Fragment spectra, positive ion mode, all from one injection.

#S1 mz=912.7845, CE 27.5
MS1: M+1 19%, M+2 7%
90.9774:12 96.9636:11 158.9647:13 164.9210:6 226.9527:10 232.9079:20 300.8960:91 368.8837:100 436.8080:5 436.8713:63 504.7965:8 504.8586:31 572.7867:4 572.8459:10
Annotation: Unknown. Eluted at 32.8 min.

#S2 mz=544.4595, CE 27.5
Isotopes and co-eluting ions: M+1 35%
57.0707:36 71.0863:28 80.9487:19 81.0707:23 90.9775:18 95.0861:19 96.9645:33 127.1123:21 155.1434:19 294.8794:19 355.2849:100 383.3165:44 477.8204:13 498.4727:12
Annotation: C31H62NO6+; most likely C31H58O6 as [M+NH4]+. No structure assigned. Eluted at 33.4 min.
Annotated peaks: 57.0707 C4H9+ | 71.0863 C5H11+ | 81.0707 C6H9+ | 95.0861 C7H11+ | 127.1123 C8H15O+ | 155.1434 C10H19O+ | 355.2849 C21H39O4+ | 383.3165 C23H43O4+

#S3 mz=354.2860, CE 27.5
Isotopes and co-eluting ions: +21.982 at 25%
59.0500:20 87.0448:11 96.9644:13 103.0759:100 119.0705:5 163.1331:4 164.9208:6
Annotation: C17H40NO6+; most likely C17H36O6 as [M+NH4]+. No structure assigned. Eluted at 33.2 min.
Structure candidates for C17H36O6 [M+NH4]+, most likely first: CCCCOCCOCCOCOCCOCCOCCCC (0.42) | something else (0.58)
Annotated peaks: 59.0500 C3H7O+ | 87.0448 C4H7O2+ | 103.0759 C5H11O2+ | 119.0705 C5H11O3+ | 163.1331 C8H19O3+

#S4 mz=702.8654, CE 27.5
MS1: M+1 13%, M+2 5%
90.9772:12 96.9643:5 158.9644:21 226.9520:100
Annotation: No confident match or formula. Eluted at 32.8 min.

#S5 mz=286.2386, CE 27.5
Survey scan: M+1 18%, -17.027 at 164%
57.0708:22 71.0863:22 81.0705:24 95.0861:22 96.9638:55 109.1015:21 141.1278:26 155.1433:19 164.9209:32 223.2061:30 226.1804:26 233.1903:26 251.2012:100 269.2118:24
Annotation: Ion formula C16H32NO3+; adduct and structure open. Eluted at 33.2 min.
Annotated peaks: 57.0708 C4H9+ | 71.0863 C5H11+ | 81.0705 C6H9+ | 95.0861 C7H11+ | 109.1015 C8H13+ | 141.1278 C9H17O+ | 155.1433 C10H19O+ | 223.2061 C15H27O+ | 226.1804 C13H24NO2+ | 233.1903 C16H25O+ | 251.2012 C16H27O2+ | 269.2118 C16H29O3+

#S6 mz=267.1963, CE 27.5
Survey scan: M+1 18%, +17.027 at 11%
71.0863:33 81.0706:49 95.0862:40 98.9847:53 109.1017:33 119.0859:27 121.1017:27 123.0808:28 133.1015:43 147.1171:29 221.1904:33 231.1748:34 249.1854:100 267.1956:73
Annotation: Ion formula C16H27O3+; adduct and structure open. Eluted at 33.1 min.
Annotated peaks: 71.0863 C5H11+ | 81.0706 C6H9+ | 95.0862 C7H11+ | 109.1017 C8H13+ | 119.0859 C9H11+ | 121.1017 C9H13+ | 123.0808 C8H11O+ | 133.1015 C10H13+ | 147.1171 C11H15+ | 221.1904 C15H25O+ | 231.1748 C16H23O+ | 249.1854 C16H25O2+ | 267.1956 C16H27O3+ (precursor)

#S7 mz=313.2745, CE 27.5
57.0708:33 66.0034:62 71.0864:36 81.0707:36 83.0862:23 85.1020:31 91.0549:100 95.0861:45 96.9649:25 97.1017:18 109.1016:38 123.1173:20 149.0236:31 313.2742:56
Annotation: Ion formula C19H37O3+; adduct and structure open. Possibly formed in the source. Eluted at 33.1 min.
Annotated peaks: 57.0708 C4H9+ | 71.0864 C5H11+ | 81.0707 C6H9+ | 83.0862 C6H11+ | 85.1020 C6H13+ | 91.0549 C7H7+ | 95.0861 C7H11+ | 97.1017 C7H13+ | 109.1016 C8H13+ | 123.1173 C9H15+ | 313.2742 C19H37O3+ (precursor)

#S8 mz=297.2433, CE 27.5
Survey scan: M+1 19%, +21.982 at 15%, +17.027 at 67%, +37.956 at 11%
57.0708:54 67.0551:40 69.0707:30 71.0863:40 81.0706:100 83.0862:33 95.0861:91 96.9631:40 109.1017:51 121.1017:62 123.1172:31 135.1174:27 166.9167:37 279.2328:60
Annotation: Ion formula C18H33O3+; adduct and structure open. Eluted at 33.0 min.
Annotated peaks: 57.0708 C4H9+ | 67.0551 C5H7+ | 69.0707 C5H9+ | 71.0863 C5H11+ | 81.0706 C6H9+ | 83.0862 C6H11+ | 95.0861 C7H11+ | 109.1017 C8H13+ | 121.1017 C9H13+ | 123.1172 C9H15+ | 135.1174 C10H15+ | 279.2328 C18H31O2+

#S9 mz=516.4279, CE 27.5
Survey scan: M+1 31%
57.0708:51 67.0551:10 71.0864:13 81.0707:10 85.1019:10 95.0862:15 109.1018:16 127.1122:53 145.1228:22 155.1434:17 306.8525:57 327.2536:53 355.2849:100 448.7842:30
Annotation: C29H58NO6+; most likely C29H54O6 as [M+NH4]+. No structure assigned. Eluted at 32.9 min.
Annotated peaks: 57.0708 C4H9+ | 67.0551 C5H7+ | 71.0864 C5H11+ | 81.0707 C6H9+ | 85.1019 C6H13+ | 95.0862 C7H11+ | 109.1018 C8H13+ | 127.1122 C8H15O+ | 145.1228 C8H17O2+ | 155.1434 C10H19O+ | 327.2536 C19H35O4+ | 355.2849 C21H39O4+

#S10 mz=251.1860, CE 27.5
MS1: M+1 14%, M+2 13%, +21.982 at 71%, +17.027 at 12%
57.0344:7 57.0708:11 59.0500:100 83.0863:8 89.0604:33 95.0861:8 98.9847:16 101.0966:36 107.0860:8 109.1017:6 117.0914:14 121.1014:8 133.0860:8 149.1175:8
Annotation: C12H27O5+; most likely C12H26O5 as [M+H]+. No structure assigned. Eluted at 33.1 min.
Annotated peaks: 57.0344 C3H5O+ | 57.0708 C4H9+ | 59.0500 C3H7O+ | 83.0863 C6H11+ | 89.0604 C4H9O2+ | 95.0861 C7H11+ | 101.0966 C6H13O+ | 107.0860 C8H11+ | 109.1017 C8H13+ | 117.0914 C6H13O2+ | 121.1014 C9H13+ | 133.0860 C6H13O3+ | 149.1175 C7H17O3+

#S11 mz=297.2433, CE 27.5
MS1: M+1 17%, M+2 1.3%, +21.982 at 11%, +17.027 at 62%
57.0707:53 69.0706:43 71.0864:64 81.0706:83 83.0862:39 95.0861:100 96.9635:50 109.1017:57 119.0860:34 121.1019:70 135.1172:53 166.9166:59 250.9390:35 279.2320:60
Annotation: Ion formula C18H33O3+; adduct and structure open. Eluted at 33.2 min.
Annotated peaks: 57.0707 C4H9+ | 69.0706 C5H9+ | 71.0864 C5H11+ | 81.0706 C6H9+ | 83.0862 C6H11+ | 95.0861 C7H11+ | 109.1017 C8H13+ | 119.0860 C9H11+ | 121.1019 C9H13+ | 135.1172 C10H15+ | 279.2320 C18H31O2+

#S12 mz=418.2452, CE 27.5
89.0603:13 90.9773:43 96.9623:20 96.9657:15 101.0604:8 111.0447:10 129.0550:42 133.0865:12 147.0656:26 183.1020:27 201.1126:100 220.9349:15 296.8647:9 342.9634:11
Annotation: Ion formula C20H36NO8+; adduct and structure open. Eluted at 33.4 min.
Annotated peaks: 89.0603 C4H9O2+ | 101.0604 C5H9O2+ | 111.0447 C6H7O2+ | 129.0550 C6H9O3+ | 133.0865 C6H13O3+ | 147.0656 C6H11O4+ | 183.1020 C10H15O3+ | 201.1126 C10H17O4+

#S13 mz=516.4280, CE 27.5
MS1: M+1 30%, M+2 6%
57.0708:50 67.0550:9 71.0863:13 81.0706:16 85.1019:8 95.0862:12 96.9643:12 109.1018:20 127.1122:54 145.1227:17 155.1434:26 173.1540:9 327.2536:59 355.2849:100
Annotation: C29H58NO6+; most likely C29H54O6 as [M+NH4]+. No structure assigned. Likely class: Glycerolipids. Eluted at 33.3 min.
Annotated peaks: 57.0708 C4H9+ | 67.0550 C5H7+ | 71.0863 C5H11+ | 81.0706 C6H9+ | 85.1019 C6H13+ | 95.0862 C7H11+ | 109.1018 C8H13+ | 127.1122 C8H15O+ | 145.1227 C8H17O2+ | 155.1434 C10H19O+ | 173.1540 C10H21O2+ | 327.2536 C19H35O4+ | 355.2849 C21H39O4+

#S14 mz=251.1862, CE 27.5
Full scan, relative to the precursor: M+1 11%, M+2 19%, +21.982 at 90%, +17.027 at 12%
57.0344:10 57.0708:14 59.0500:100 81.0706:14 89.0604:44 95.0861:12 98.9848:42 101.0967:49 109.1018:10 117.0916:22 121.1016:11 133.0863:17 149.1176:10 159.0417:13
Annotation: C12H27O5+; most likely C12H26O5 as [M+H]+. No structure assigned. Eluted at 32.9 min.
Annotated peaks: 57.0344 C3H5O+ | 57.0708 C4H9+ | 59.0500 C3H7O+ | 81.0706 C6H9+ | 89.0604 C4H9O2+ | 95.0861 C7H11+ | 101.0967 C6H13O+ | 109.1018 C8H13+ | 117.0916 C6H13O2+ | 121.1016 C9H13+ | 133.0863 C6H13O3+ | 149.1176 C7H17O3+

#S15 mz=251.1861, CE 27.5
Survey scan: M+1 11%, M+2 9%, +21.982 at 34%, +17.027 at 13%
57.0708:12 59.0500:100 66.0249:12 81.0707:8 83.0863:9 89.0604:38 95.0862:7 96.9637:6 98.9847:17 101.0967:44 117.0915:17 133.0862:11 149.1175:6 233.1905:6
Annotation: C12H27O5+; most likely C12H26O5 as [M+H]+. No structure assigned. Eluted at 33.4 min.
Annotated peaks: 57.0708 C4H9+ | 59.0500 C3H7O+ | 81.0707 C6H9+ | 83.0863 C6H11+ | 89.0604 C4H9O2+ | 95.0862 C7H11+ | 101.0967 C6H13O+ | 117.0915 C6H13O2+ | 133.0862 C6H13O3+ | 149.1175 C7H17O3+

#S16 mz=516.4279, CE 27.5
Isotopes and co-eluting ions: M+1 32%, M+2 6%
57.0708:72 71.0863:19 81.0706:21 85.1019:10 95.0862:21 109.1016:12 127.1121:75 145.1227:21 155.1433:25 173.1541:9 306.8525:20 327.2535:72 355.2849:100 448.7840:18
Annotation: C29H58NO6+; most likely C29H54O6 as [M+NH4]+. No structure assigned. Eluted at 33.1 min.
Annotated peaks: 57.0708 C4H9+ | 71.0863 C5H11+ | 81.0706 C6H9+ | 85.1019 C6H13+ | 95.0862 C7H11+ | 109.1016 C8H13+ | 127.1121 C8H15O+ | 145.1227 C8H17O2+ | 155.1433 C10H19O+ | 173.1541 C10H21O2+ | 327.2535 C19H35O4+ | 355.2849 C21H39O4+

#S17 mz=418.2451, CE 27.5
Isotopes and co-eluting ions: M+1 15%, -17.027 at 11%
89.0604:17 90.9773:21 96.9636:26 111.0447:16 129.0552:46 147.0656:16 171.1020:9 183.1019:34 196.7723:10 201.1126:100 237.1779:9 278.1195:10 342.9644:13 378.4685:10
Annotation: Ion formula C20H36NO8+; adduct and structure open. Eluted at 33.0 min.
Annotated peaks: 89.0604 C4H9O2+ | 111.0447 C6H7O2+ | 129.0552 C6H9O3+ | 147.0656 C6H11O4+ | 171.1020 C9H15O3+ | 183.1019 C10H15O3+ | 201.1126 C10H17O4+

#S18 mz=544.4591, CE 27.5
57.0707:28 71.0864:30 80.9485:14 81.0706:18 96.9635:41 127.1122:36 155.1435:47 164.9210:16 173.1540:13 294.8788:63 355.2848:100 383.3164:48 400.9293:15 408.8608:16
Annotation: C31H62NO6+; most likely C31H58O6 as [M+NH4]+. No structure assigned. Likely class: Glycerolipids. Eluted at 33.2 min.
Annotated peaks: 57.0707 C4H9+ | 71.0864 C5H11+ | 81.0706 C6H9+ | 127.1122 C8H15O+ | 155.1435 C10H19O+ | 173.1540 C10H21O2+ | 355.2848 C21H39O4+ | 383.3164 C23H43O4+

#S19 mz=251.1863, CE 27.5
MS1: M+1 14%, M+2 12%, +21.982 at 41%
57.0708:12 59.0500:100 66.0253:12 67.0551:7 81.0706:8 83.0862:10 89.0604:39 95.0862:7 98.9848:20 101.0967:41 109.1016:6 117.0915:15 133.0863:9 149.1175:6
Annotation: C12H27O5+; most likely C12H26O5 as [M+H]+. No structure assigned. Eluted at 33.3 min.
Annotated peaks: 57.0708 C4H9+ | 59.0500 C3H7O+ | 67.0551 C5H7+ | 81.0706 C6H9+ | 83.0862 C6H11+ | 89.0604 C4H9O2+ | 95.0862 C7H11+ | 101.0967 C6H13O+ | 109.1016 C8H13+ | 117.0915 C6H13O2+ | 133.0863 C6H13O3+ | 149.1175 C7H17O3+

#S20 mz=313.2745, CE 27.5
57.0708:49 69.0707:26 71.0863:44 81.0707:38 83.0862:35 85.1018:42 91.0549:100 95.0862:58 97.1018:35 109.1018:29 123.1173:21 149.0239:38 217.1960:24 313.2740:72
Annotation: Ion formula C19H37O3+; adduct and structure open. Possibly formed in the source. Eluted at 32.9 min.
Annotated peaks: 57.0708 C4H9+ | 69.0707 C5H9+ | 71.0863 C5H11+ | 81.0707 C6H9+ | 83.0862 C6H11+ | 85.1018 C6H13+ | 91.0549 C7H7+ | 95.0862 C7H11+ | 97.1018 C7H13+ | 109.1018 C8H13+ | 123.1173 C9H15+ | 217.1960 C16H25+ | 313.2740 C19H37O3+ (precursor)

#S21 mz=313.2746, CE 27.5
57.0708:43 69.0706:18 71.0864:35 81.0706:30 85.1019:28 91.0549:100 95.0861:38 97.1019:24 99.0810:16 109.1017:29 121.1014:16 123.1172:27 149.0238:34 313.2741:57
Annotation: Ion formula C19H37O3+; adduct and structure open. Possibly formed in the source. Eluted at 33.3 min.
Annotated peaks: 57.0708 C4H9+ | 69.0706 C5H9+ | 71.0864 C5H11+ | 81.0706 C6H9+ | 85.1019 C6H13+ | 91.0549 C7H7+ | 95.0861 C7H11+ | 97.1019 C7H13+ | 99.0810 C6H11O+ | 109.1017 C8H13+ | 121.1014 C9H13+ | 123.1172 C9H15+ | 313.2741 C19H37O3+ (precursor)

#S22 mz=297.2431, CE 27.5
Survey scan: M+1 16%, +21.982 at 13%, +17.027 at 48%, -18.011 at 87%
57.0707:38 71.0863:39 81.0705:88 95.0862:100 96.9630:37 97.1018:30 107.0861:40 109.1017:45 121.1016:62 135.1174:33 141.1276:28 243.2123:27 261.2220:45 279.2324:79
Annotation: Ion formula C18H33O3+; adduct and structure open. Eluted at 32.8 min.
Annotated peaks: 57.0707 C4H9+ | 71.0863 C5H11+ | 81.0705 C6H9+ | 95.0862 C7H11+ | 97.1018 C7H13+ | 107.0861 C8H11+ | 109.1017 C8H13+ | 121.1016 C9H13+ | 135.1174 C10H15+ | 141.1276 C9H17O+ | 243.2123 C18H27+ | 261.2220 C18H29O+ | 279.2324 C18H31O2+

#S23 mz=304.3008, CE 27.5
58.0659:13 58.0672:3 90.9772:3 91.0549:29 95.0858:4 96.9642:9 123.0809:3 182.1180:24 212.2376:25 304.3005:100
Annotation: Benzododecinium, CCCCCCCCCCCC[N+](C)(C)Cc1ccccc1 or a close isomer (C21H38N, [M]+). Likely class: Benzene and substituted derivatives. Eluted at 33.2 min.
Structure candidates for C21H38N [M]+, most likely first: Benzododecinium, CCCCCCCCCCCC[N+](C)(C)Cc1ccccc1 (0.97) | something else (0.03)
Annotated peaks: 58.0659 C3H8N+ | 91.0549 C7H7+ | 95.0858 C7H11+ | 212.2376 C14H30N+ | 304.3005 C21H38N+ (precursor)

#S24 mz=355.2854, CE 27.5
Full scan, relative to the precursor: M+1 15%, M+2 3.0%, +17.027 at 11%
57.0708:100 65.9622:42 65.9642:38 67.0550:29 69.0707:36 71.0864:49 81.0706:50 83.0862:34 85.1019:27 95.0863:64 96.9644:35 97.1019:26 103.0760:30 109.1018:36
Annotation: Ion formula C21H39O4+; adduct and structure open. Possibly formed in the source. Eluted at 33.4 min.
Annotated peaks: 57.0708 C4H9+ | 67.0550 C5H7+ | 69.0707 C5H9+ | 71.0864 C5H11+ | 81.0706 C6H9+ | 83.0862 C6H11+ | 85.1019 C6H13+ | 95.0863 C7H11+ | 97.1019 C7H13+ | 103.0760 C5H11O2+ | 109.1018 C8H13+

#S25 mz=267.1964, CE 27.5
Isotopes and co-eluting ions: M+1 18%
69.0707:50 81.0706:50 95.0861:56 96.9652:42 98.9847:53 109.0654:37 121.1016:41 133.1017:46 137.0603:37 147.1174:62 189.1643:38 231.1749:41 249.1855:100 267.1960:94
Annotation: Tentative composition C16H27O3+. Eluted at 33.3 min.
Annotated peaks: 69.0707 C5H9+ | 81.0706 C6H9+ | 95.0861 C7H11+ | 109.0654 C7H9O+ | 121.1016 C9H13+ | 133.1017 C10H13+ | 137.0603 C8H9O2+ | 147.1174 C11H15+ | 189.1643 C14H21+ | 231.1749 C16H23O+ | 249.1855 C16H25O2+ | 267.1960 C16H27O3+ (precursor)

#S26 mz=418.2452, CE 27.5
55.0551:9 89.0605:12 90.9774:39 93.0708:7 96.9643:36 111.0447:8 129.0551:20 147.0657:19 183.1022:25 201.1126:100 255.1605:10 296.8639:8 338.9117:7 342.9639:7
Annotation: Ion formula C20H36NO8+; adduct and structure open. Eluted at 33.2 min.
Annotated peaks: 55.0551 C4H7+ | 89.0605 C4H9O2+ | 93.0708 C7H9+ | 111.0447 C6H7O2+ | 129.0551 C6H9O3+ | 147.0657 C6H11O4+ | 183.1022 C10H15O3+ | 201.1126 C10H17O4+ | 255.1605 C14H23O4+

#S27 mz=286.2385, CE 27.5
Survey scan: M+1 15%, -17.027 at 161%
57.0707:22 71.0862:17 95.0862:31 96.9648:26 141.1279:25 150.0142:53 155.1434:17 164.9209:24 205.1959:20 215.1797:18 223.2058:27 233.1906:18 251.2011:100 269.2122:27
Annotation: C16H32NO3+; most likely C16H28O3 as [M+NH4]+. No structure assigned. Eluted at 32.8 min.
Annotated peaks: 57.0707 C4H9+ | 71.0862 C5H11+ | 95.0862 C7H11+ | 141.1279 C9H17O+ | 155.1434 C10H19O+ | 205.1959 C15H25+ | 215.1797 C16H23+ | 223.2058 C15H27O+ | 233.1906 C16H25O+ | 251.2011 C16H27O2+ | 269.2122 C16H29O3+

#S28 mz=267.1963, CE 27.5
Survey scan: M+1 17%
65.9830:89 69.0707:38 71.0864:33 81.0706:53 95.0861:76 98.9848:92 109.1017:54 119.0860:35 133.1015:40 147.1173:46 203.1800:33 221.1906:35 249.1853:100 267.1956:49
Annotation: Ion formula C16H27O3+; adduct and structure open. Eluted at 32.9 min.
Annotated peaks: 69.0707 C5H9+ | 71.0864 C5H11+ | 81.0706 C6H9+ | 95.0861 C7H11+ | 109.1017 C8H13+ | 119.0860 C9H11+ | 133.1015 C10H13+ | 147.1173 C11H15+ | 203.1800 C15H23+ | 221.1906 C15H25O+ | 249.1853 C16H25O2+ | 267.1956 C16H27O3+ (precursor)

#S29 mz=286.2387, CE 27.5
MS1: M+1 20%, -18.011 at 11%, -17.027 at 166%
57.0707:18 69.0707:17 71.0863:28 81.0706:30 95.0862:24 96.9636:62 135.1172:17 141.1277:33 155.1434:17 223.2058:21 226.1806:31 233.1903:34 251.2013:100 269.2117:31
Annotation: Ion formula C16H32NO3+; adduct and structure open. Eluted at 33.4 min.
Annotated peaks: 57.0707 C4H9+ | 69.0707 C5H9+ | 71.0863 C5H11+ | 81.0706 C6H9+ | 95.0862 C7H11+ | 135.1172 C10H15+ | 141.1277 C9H17O+ | 155.1434 C10H19O+ | 223.2058 C15H27O+ | 226.1806 C13H24NO2+ | 233.1903 C16H25O+ | 251.2013 C16H27O2+ | 269.2117 C16H29O3+

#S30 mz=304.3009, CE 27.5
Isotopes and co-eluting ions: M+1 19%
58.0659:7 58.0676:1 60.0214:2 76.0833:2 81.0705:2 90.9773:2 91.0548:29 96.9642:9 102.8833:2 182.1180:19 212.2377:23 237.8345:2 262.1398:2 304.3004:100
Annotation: Benzododecinium, CCCCCCCCCCCC[N+](C)(C)Cc1ccccc1 or a close isomer (C21H38N, [M]+). Likely class: Benzene and substituted derivatives. Eluted at 33.4 min.
Structure candidates for C21H38N [M]+, most likely first: Benzododecinium, CCCCCCCCCCCC[N+](C)(C)Cc1ccccc1 (0.96) | something else (0.04)
Annotated peaks: 58.0659 C3H8N+ | 81.0705 C6H9+ | 91.0548 C7H7+ | 212.2377 C14H30N+ | 304.3004 C21H38N+ (precursor)

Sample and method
Organism: Homo sapiens
Instrument: Thermo Q Exactive Orbitrap
This injection: clinical group: healthy; extract: acetonitrile phase (polar lipids); material: adipose tissue; sample source: Gluteal WAT; extraction phase: ACN
Title: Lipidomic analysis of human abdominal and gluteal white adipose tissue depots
